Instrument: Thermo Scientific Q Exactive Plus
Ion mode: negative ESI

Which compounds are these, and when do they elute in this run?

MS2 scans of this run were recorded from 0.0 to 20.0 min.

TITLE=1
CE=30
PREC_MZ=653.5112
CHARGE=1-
74.0247   173 = C2H4NO2- | 87.0564   163 = C3H7N2O- | 99.0563   214 = C4H7N2O- | 104.0354   77 = C3H6NO3- | 113.0356   102 = C4H5N2O2- | 131.0461   159 = C4H7N2O3- | 241.2175   484 = C15H29O2- | 306.2440   100 = C19H32NO2- |
324.2550   82 = C19H34NO3- | 337.2868   59 = C20H37N2O2- | 349.2867   164 = C21H37N2O2- | 381.2759   593 = C21H37N2O4- | 411.2863   256 = C22H39N2O5- | 653.5116   999 = C37H69N2O7- precursor
Annotation: The ion is C37H69N2O7-. Likely class: Carboxylic acids and derivatives. Estimated probability 1.00. It comes off at 15.6 min.

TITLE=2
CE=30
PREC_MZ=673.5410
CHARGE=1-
55.9106   9 | 74.9526   11 | 155.1448   14 = C10H19O- | 281.2489   78 = C18H33O2- | 299.2589   130 = C18H35O3- | 327.2699   15 = C23H35O- | 373.2750   134 = C24H37O3- | 374.2787   20 |
391.2845   12 = C24H39O4- | 673.5414   999 = C42H73O6- precursor
Annotation: Tentative composition C42H73O6-. Estimated probability 0.52. It comes off at 15.4 min.

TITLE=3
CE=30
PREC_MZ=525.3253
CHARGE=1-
62.0490   14 | 62.9162   15 | 79.9573   356 | 80.9652   45 = HO3S- | 111.9160   16 | 163.0764   64 = C10H11O2- | 243.0334   54 = C10H11O5S- | 477.0425   16 |
525.3256   999 = C29H49O6S- precursor
Annotation: Ion C29H49O6S-, likely [M-H]- of C29H50O6S; structure open. Likely class: Prenol lipids. Estimated probability 0.99. It comes off at 16.1 min.
Chance of each structure for C29H50O6S [M-H]-: Cc1c(C)c2c(c(C)c1O)CC(OS(=O)(=O)O)C(C)(CCCC(C)CCCC(C)CCCC(C)C)O2 0.06; Cc1c(C)c2c(c(C)c1OS(=O)(=O)O)CCC(C)(CCCC(C)CCCC(C)CCCC(C)CO)O2 (in silico) 0.05; Cc1c(C)c2c(c(C)c1OS(=O)(=O)O)CC(O)C(C)(CCCC(C)CCCC(C)CCCC(C)C)O2 (in silico) 0.03; other 0.86

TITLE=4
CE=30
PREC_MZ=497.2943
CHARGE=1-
79.9574   110 | 95.9521   55 | 96.9599   999 = HO4S- | 269.2476   31 | 497.2927   897 = C27H45O6S- precursor
Annotation: Ion C27H45O6S-, likely [M-H]- of C27H46O6S; structure open. Likely class: Steroids and steroid derivatives. Estimated probability 0.95. It comes off at 18.1 min.
Chance of each structure for C27H46O6S [M-H]-: C=C(C)CCCC(COS(=O)(=O)O)C1CCC2C3CCC4C(O)C(O)CCC4(C)C3CCC12C 0.14; CC(C)C(CCC(C)C1CCC2C3C(O)C=C4CC(O)CCC4(C)C3CCC12C)OS(=O)(=O)O (in silico) 0.03; other 0.83

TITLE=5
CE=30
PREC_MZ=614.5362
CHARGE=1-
58.8901   60 | 84.0454   521 = C4H6NO- | 100.0403   131 = C4H6NO2- | 101.0569   58 | 239.2391   169 | 244.2713   60 | 294.2820   179 | 310.2755   192 = C19H36NO2- |
324.2936   101 | 342.3007   663 = C20H40NO3- | 356.3175   118 = C21H42NO3- | 568.5305   999 = C35H70NO4- loss of CH2O2 | 569.5342   170 | 583.8268   65
Annotation: The ion is C36H72NO6-. Likely class: Sphingolipids. Estimated probability 1.00. It comes off at 17.5 min.

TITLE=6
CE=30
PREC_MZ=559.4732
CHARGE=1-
70.0120   24 | 85.0590   16 | 94.8799   15 | 181.1236   30 = C11H17O2- | 273.2328   16 | 295.9926   18 | 357.2626   17 | 497.4739   78 = C35H61O- loss of CH2O3 |
541.4603   134 = C36H61O3- loss of H2O | 559.4728   999 = C36H63O4- precursor
Annotation: The ion is C36H63O4-. Estimated probability 0.97. It comes off at 15.3 min.

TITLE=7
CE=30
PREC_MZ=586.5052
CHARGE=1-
60.0879   40 | 84.0454   640 = C4H6NO- | 100.0402   91 = C4H6NO2- | 174.0965   54 | 225.2229   163 = C15H29O- | 271.7024   45 | 280.2632   209 = C18H34NO- | 286.2740   50 = C17H36NO2- |
296.2591   211 = C18H34NO2- | 328.2852   999 = C19H38NO3- | 329.2905   61 | 342.3029   97 | 540.4991   584 = C33H66NO4- loss of CH2O2
Annotation: The ion is C34H68NO6-. Likely class: Sphingolipids. Estimated probability 1.00. It comes off at 15.2 min.

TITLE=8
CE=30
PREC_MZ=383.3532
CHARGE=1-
123.0111   10 | 281.2482   15 = C18H33O2- | 335.3316   18 = C23H43O- loss of CH4O2 | 337.3478   317 = C23H45O- loss of CH2O2 | 338.3512   23 | 383.3531   999 = C24H47O3- precursor
Annotation: The ion is C24H47O3-. Likely class: Fatty Acyls. Estimated probability 1.00. It comes off at 14.8 min.

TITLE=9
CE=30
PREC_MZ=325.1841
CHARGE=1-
61.9883   12 | 92.9278   8 | 96.9599   13 | 121.9440   16 | 183.0118   97 = C8H7O3S- | 184.0197   14 = C8H8O3S-• | 190.8793   7 | 197.0279   8 = C9H9O3S- |
256.9976   5 | 265.1483   9 | 325.1842   999 = C18H29O3S- precursor
Annotation: The ion is C18H29O3S-. Likely class: Benzene and substituted derivatives. Estimated probability 0.98. It comes off at 18.1 min.

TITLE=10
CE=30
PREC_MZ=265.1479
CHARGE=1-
96.9599   440 = HO4S- | 265.1475   999 = C12H25O4S- precursor
Annotation: [M-H]- of C12H26O4S: Dodecyl sulfate, CCCCCCCCCCCCOS(=O)(=O)O, or an isomer much like it. Likely class: Organic sulfuric acids and derivatives. Estimated probability 0.90. It comes off at 18.0 min.
Chance of each structure for C12H26O4S [M-H]-: Dodecyl sulfate, CCCCCCCCCCCCOS(=O)(=O)O 0.90; other 0.10
